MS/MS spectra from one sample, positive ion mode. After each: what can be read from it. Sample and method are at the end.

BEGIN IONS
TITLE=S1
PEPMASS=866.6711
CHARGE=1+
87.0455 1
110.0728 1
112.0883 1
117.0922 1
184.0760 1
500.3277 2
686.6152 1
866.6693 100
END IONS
No confident match or formula. Retention 7.3 min.

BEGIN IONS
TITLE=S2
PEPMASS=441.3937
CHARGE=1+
81.0705 26 C6H9+
83.0861 41 C6H11+
85.1017 23 C6H13+
95.0860 31 C7H11+
97.1016 36 C7H13+
107.0858 10 C8H11+
109.1015 21 C8H13+
111.1171 14 C8H15+
121.1014 17 C9H13+
135.1168 16 C10H15+
149.1324 13 C11H17+
349.3462 17 C24H45O+
423.3828 21 C27H51O3+
441.3937 100 C27H53O4+ (precursor)
END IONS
The ion is C27H53O4+. (p = 1.00). Retention 5.9 min.

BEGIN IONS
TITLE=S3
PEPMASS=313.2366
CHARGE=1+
81.0705 55 C6H9+
83.0861 31 C6H11+
93.0704 38 C7H9+
95.0860 57 C7H11+
97.1016 35 C7H13+
107.0858 29 C8H11+
109.1015 53 C8H13+
121.1013 40 C9H13+
125.0964 34 C8H13O+
135.1185 25
139.1118 95 C9H15O+
277.2162 97 C18H29O2+
295.2263 100 C18H31O3+
296.2308 25
END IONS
The ion is C18H33O4+. (p = 1.00). Retention 5.1 min.

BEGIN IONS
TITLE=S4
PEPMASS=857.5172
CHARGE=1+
81.0705 10 C6H9+
95.0861 8 C7H11+
109.1016 4 C8H13+
184.0733 12 C9H12O4+•
198.9742 7
265.0083 4 C6H11NaO8P+
283.0188 100 C6H13NaO9P+
284.0229 7
575.5029 8
576.5070 4
597.4859 5
599.5032 10
791.4797 8
857.5118 7 C43H79NaO13P+ (precursor)
END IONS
Ion C43H79NaO13P+, likely [M+Na]+ of C43H79O13P; structure open. (p = 0.93). Retention 7.8 min.

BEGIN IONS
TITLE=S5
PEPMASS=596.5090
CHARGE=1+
83.0862 5 C6H11+
85.1017 17 C6H13+
89.0602 100
90.0636 4
97.1017 8 C7H13+
107.0718 3
111.1175 4 C8H15+
117.0927 5
133.0860 57
177.1120 17
327.2007 9 C14H31O8+
341.3473 4
579.4863 10 C32H67O8+
580.4871 5
END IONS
Ion C32H70NO8+, likely [M+NH4]+ of C32H66O8; structure open. (p = 0.96). Retention 6.3 min.
Possible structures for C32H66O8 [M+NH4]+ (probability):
0.51 CCCCCCCCCCCCCCCCCCOCCOCCOCCOCCOCCOCCOCCO
0.49 other

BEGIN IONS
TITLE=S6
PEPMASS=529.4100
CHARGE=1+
81.0705 99 C6H9+
83.0862 58 C6H11+
85.1026 40
89.0603 50
95.0860 100 C7H11+
97.1017 63 C7H13+
109.1016 62 C8H13+
121.1015 46 C9H13+
135.1169 46 C10H15+
363.3254 62 C24H43O2+
399.3474 79 C24H47O4+
437.3623 64 C27H49O4+
455.3728 61 C27H51O5+
529.4117 60 C30H57O7+ (precursor)
END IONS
Tentative composition C30H57O7+. (p = 0.56). Retention 5.6 min.

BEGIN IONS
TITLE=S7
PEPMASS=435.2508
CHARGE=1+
81.0705 30 C6H9+
83.0861 12 C6H11+
93.0704 9 C7H9+
95.0860 37 C7H11+
98.9846 34 H4O4P+
107.0859 9 C8H11+
109.1015 18 C8H13+
121.1014 11 C9H13+
123.1170 10 C9H15+
155.0104 42 C3H8O5P+
245.2262 14 C18H29+
263.2369 27 C18H31O+
337.2736 100 C21H37O3+
338.2769 31
END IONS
Ion C21H40O7P+, likely [M+H]+ of C21H39O7P; structure open. (p = 0.92). Retention 5.3 min.

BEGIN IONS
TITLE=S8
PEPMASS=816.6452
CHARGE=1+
83.0861 5 C6H11+
85.1017 14 C6H13+
87.0447 11 C4H7O2+
89.0602 100 C4H9O2+
90.0644 4
97.1017 9 C7H13+
111.1183 5
117.0927 14
133.0860 65 C6H13O3+
177.1124 17 C8H17O4+
184.0733 18 C9H12O4+•
262.2572 6
280.2684 5
636.5900 8
END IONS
Ion C42H90NO13+, likely [M+NH4]+ of C42H86O13; structure open. (p = 0.94). Retention 6.3 min.
Possible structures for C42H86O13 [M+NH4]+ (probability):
0.30 CCCCCCCCCCCCCCCCCCOCCOCCOCCOCCOCCOCCOCCOCCOCCOCCOCCOCCO
0.70 other

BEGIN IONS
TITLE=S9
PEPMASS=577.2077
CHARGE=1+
107.0507 5
117.0351 5
137.0597 6 C8H9O2+
145.0284 43 C9H5O2+
147.0464 5
167.0704 10 C9H11O3+
177.0546 100 C10H9O3+
178.0580 13
229.0894 5
231.1053 6
291.1008 6
351.1225 7 C21H19O5+
383.1487 28 C22H23O6+
384.1515 9
END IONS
The ion is C32H33O10+. (p = 0.90). Retention 4.5 min.

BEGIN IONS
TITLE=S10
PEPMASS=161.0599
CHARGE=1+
79.0548 10 C6H7+
103.0546 13 C8H7+
105.0703 100 C8H9+
106.0735 10
115.0544 21 C9H7+
116.0708 17
116.9679 4
118.0414 7
131.0509 8
133.0648 67 C9H9O+
134.0682 7
139.9821 9
143.0603 7
161.0597 19 C10H9O2+ (precursor)
END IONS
The ion is C10H9O2+. Possibly formed in the source. (p = 1.00). Retention 4.3 min.

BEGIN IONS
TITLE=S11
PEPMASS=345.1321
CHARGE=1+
91.0548 8 C7H7+
131.0494 14 C9H7O+
191.0703 12 C11H11O3+
225.0945 7
253.0900 9
254.2520 6
267.1009 6
270.0931 5
281.0861 5
285.1127 10 C17H17O4+
295.0961 13 C18H15O4+
313.0731 6
313.1068 100 C18H17O5+
314.1114 34
END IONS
The ion is C19H21O6+. (p = 0.99). Retention 5.0 min.

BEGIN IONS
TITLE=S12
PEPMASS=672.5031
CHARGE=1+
81.0705 32 C6H9+
89.0612 62
95.0870 38
97.1028 40
109.1016 64 C8H13+
125.0964 63 C8H13O+
133.0861 39
189.1123 54 C9H17O4+
227.1278 100 C12H19O4+
335.2252 40 C23H29NO+•
381.2349 30
399.2450 56
467.3760 34 C28H51O5+
637.4818 30
END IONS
The ion is C37H70NO9+. Likely class: Glycerolipids. (p = 0.97). Retention 6.2 min.

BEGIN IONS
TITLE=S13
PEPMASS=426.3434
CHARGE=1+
85.1017 20 C6H13+
89.0602 100 C4H9O2+
95.0864 3
115.0883 7
133.0860 55 C6H13O3+
177.1121 20 C8H17O4+
212.9946 7
215.2037 7
283.1745 14 C12H27O7+
381.1789 11
409.3151 22 C21H45O7+
410.3280 8
END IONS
Ion C21H48NO7+, likely [M+NH4]+ of C21H44O7; structure open. (p = 0.96). Retention 5.1 min.
Possible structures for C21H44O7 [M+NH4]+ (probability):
0.49 CCCCCCCCCOCCOCCOCCOCCOCCOCCO
0.51 other

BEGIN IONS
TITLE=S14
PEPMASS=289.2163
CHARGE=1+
95.0860 56 C7H11+
106.0867 24
107.0857 27 C8H11+
109.1015 61 C8H13+
121.1014 69 C9H13+
123.1170 26 C9H15+
133.1013 20 C10H13+
135.1169 63 C10H15+
147.1167 18 C11H15+
149.1326 27 C11H17+
193.1223 19 C12H17O2+
243.2107 100 C18H27+
244.2140 26
289.2161 88 C19H29O2+ (precursor)
END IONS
The ion is C19H29O2+. (p = 1.00). Retention 4.6 min.

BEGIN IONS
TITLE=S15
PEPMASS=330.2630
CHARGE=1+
81.0705 39 C6H9+
83.0861 21 C6H11+
93.0704 26 C7H9+
95.0861 45 C7H11+
97.1016 31 C7H13+
107.0859 21 C8H11+
109.1015 44 C8H13+
121.1014 27 C9H13+
125.0962 23 C8H13O+
135.1186 20
277.2160 91 C18H29O2+
278.2200 25
295.2267 100 C18H31O3+
296.2301 26
END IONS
Ion C18H36NO4+, likely [M+NH4]+ of C18H32O4; structure open. (p = 0.96). Retention 5.1 min.

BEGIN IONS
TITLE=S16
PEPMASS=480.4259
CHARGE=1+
83.0869 4
85.1018 19 C6H13+
89.0602 100
90.0636 4
97.1026 6
117.0912 4 C6H13O2+
133.0860 57
134.0911 5
151.0965 5 C6H15O4+
177.1148 11
239.1487 21 C10H23O6+
313.3155 3
463.3996 21 C26H55O6+
464.4024 9
END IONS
Ion C26H58NO6+, likely [M+NH4]+ of C26H54O6; structure open. (p = 0.96). Retention 6.0 min.
Possible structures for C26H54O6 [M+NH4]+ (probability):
0.48 2-[2-[2-[2-(2-hexadecoxyethoxy)ethoxy]ethoxy]ethoxy]ethanol, CCCCCCCCCCCCCCCCOCCOCCOCCOCCOCCO
0.52 other

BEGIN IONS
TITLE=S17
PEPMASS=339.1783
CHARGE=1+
81.0709 3 C6H9+
83.0868 2
93.0707 2 C7H9+
95.0868 1
123.1185 2
124.1130 3
137.0612 2
145.0303 7
151.0767 2
173.1070 2
177.0546 20 C10H9O3+
178.0598 2
202.1095 3
339.1776 100 C16H28NaO6+ (precursor)
END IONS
Ion C16H28NaO6+, likely [M+Na]+ of C16H28O6; structure open. This ion alone may not settle the call. (p = 0.90). Retention 4.3 min.

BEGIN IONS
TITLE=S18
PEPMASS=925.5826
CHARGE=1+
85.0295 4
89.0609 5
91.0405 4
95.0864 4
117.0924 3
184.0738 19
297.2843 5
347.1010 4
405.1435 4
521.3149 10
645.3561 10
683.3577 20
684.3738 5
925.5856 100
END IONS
Unknown. Retention 6.7 min.

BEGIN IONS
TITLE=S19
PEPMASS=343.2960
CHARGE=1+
81.0713 4
131.0506 3
191.0705 8
240.1982 4
240.2100 5
240.2321 100 C15H30NO+
241.2356 21
253.0901 5
267.1060 3
285.1168 5
295.0966 6
313.1068 42
314.1190 5
END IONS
The ion is C19H39N2O3+. (p = 0.99). Retention 4.4 min.

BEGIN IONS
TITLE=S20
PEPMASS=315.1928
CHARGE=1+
81.0705 17 C6H9+
85.1018 10 C6H13+
88.0762 24
95.0860 19 C7H11+
106.0867 32
109.1015 14 C8H13+
133.1013 11 C10H13+
149.0598 43 C9H9O2+
279.2318 16
280.2679 11
283.0962 10
298.2741 10
299.2057 15
315.1929 100 C18H28NaO3+ (precursor)
END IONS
The ion is C18H28NaO3+. This ion alone may not settle the call. (p = 0.98). Retention 5.1 min.

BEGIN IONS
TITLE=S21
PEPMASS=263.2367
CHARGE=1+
81.0705 65 C6H9+
93.0703 16 C7H9+
95.0860 73 C7H11+
107.0859 15 C8H11+
109.1015 48 C8H13+
121.1014 20 C9H13+
123.1170 26 C9H15+
133.1011 16 C10H13+
135.1169 15 C10H15+
147.1168 15 C11H15+
161.1323 14 C12H17+
165.1637 15 C12H21+
245.2263 49 C18H29+
263.2368 100 C18H31O+ (precursor)
END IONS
The ion is C18H31O+. (p = 1.00). Retention 5.6 min.

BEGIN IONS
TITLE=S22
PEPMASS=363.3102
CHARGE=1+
85.1018 15 C6H13+
89.0602 100
90.0645 5
107.0706 6 C4H11O3+
133.0860 36
134.0912 3
151.0963 7 C6H15O4+
177.1122 6
195.1228 21 C8H19O5+
END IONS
The ion is C20H43O5+. (p = 1.00). Retention 5.6 min.

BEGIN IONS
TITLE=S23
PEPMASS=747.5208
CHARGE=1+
81.0705 38 C6H9+
83.0861 14 C6H11+
85.1018 15 C6H13+
89.0602 9
93.0704 10 C7H9+
95.0860 37 C7H11+
109.1015 20 C8H13+
123.1171 11 C9H15+
184.0735 25 C9H12O4+•
227.2002 10 C14H27O2+
575.5032 100 C37H67O4+
576.5065 44
649.4477 20 C34H66O9P+
650.4531 25
END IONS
Ion C40H76O10P+, likely [M+H]+ of C40H75O10P; structure open. (p = 0.96). Retention 5.4 min.

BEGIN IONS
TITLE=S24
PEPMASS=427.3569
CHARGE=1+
81.0705 12 C6H9+
83.0861 66 C6H11+
84.0894 5
95.0860 4 C7H11+
97.1016 9 C7H13+
107.0858 4 C8H11+
109.1015 4 C8H13+
157.1011 3 C12H13+
159.1168 3 C12H15+
175.1118 3 C12H15O+
271.2057 3 C19H27O+
409.3459 7 C29H45O+
410.3496 3
427.3569 100 C29H47O2+ (precursor)
END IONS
The ion is C29H47O2+. Likely class: Steroids and steroid derivatives. (p = 1.00). Retention 6.3 min.

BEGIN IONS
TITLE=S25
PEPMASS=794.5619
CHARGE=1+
85.0290 47 C4H5O2+
95.0860 12 C7H11+
111.0443 12 C6H7O2+
117.0548 17 C5H9O3+
121.1014 13 C9H13+
129.0547 24 C6H9O3+
135.1169 17 C10H15+
163.0600 23 C6H11O5+
191.1794 55 C14H23+
209.1900 63 C14H25O+
227.2005 31 C14H27O2+
241.2161 100 C15H29O2+
242.2194 18
259.2265 14 C15H31O3+
END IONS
Ion C41H80NO13+, likely [M+NH4]+ of C41H76O13; structure open. (p = 0.99). Retention 6.2 min.

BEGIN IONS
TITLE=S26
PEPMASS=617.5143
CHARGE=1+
79.0549 16 C6H7+
81.0705 49 C6H9+
83.0870 19
93.0704 28 C7H9+
95.0860 50 C7H11+
107.0859 19 C8H11+
109.1016 34 C8H13+
121.1014 27 C9H13+
123.1172 20 C9H15+
135.1169 20 C10H15+
337.2729 23
339.2905 21 C21H39O3+
599.5028 28 C39H67O4+
617.5139 100 C39H69O5+ (precursor)
END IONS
Tentative composition C39H69O5+. (p = 0.70). Retention 6.5 min.

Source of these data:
Species: Zea mays
Acquired on: Q-Exactive
Health: infected
Method: Q-Exactive LC-MS/MS
Project: 3D-Maize I
